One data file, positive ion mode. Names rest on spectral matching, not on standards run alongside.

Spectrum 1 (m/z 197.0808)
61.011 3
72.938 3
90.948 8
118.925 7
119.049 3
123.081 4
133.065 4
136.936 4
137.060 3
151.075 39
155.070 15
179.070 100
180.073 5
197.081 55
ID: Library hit: Xanthoxylin; C10H12O4; [M+H]+; COc1cc(O)c(C(C)=O)c(OC)c1. Belongs to Organic oxygen compounds / Organooxygen compounds. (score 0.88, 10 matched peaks). tR 2.0 min.
Peak assignments: 197.081 C10H13O4+ precursor; 179.070 C10H11O3+ (loss of H2O); 155.070 C8H11O3+ (loss of C2H2O); 151.075 C9H11O2+ (loss of CH2O2); 137.060 C8H9O2+ (loss of C2H4O2); 133.065 C9H9O+ (loss of CH2O2 + H2O); 123.081 C8H11O+ (loss of C2H2O3); 119.049 C8H7O+ (loss of C2H6O3)

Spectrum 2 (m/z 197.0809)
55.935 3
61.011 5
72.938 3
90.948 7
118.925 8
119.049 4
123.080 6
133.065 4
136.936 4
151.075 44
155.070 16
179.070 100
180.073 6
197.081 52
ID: Putatively Xanthoxylin (C10H12O4, [M+H]+): CC(=O)c1c(O)cc(OC)cc1OC. Class: Organic oxygen compounds / Organooxygen compounds. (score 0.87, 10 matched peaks). tR 1.9 min.
Peak assignments: 197.081 C10H13O4+ precursor; 179.070 C10H11O3+ (loss of H2O); 155.070 C8H11O3+ (loss of C2H2O); 151.075 C9H11O2+ (loss of CH2O2); 133.065 C9H9O+ (loss of CH2O2 + H2O); 123.080 C8H11O+ (loss of C2H2O3); 119.049 C8H7O+ (loss of C2H6O3)

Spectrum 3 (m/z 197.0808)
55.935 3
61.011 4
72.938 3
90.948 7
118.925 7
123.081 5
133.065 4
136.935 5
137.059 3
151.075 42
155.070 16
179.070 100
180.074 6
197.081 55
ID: Neutral formula C10H12O4 ([M+H]+); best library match Xanthoxylin, SMILES COc1cc(O)c(C(C)=O)c(OC)c1. Belongs to Organooxygen compounds. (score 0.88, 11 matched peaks). tR 2.0 min.
Peak assignments: 197.081 C10H13O4+ precursor; 179.070 C10H11O3+ (loss of H2O); 155.070 C8H11O3+ (loss of C2H2O); 151.075 C9H11O2+ (loss of CH2O2); 137.059 C8H9O2+ (loss of C2H4O2); 133.065 C9H9O+ (loss of CH2O2 + H2O); 123.081 C8H11O+ (loss of C2H2O3)

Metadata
Organism: Euphorbiaceae
Instrument: Q-Exactive Plus
Preparation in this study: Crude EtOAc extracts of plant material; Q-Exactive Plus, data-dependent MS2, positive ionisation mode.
Extract: ethyl acetate
Setting: New Caledonia
Material: plant crude extract
Method: Q-Exactive Plus, ddMS2, positive mode
Data set: New Caledonian Euphorbiaceae part1
Keywords: euphorbiaceae, new-caledonia
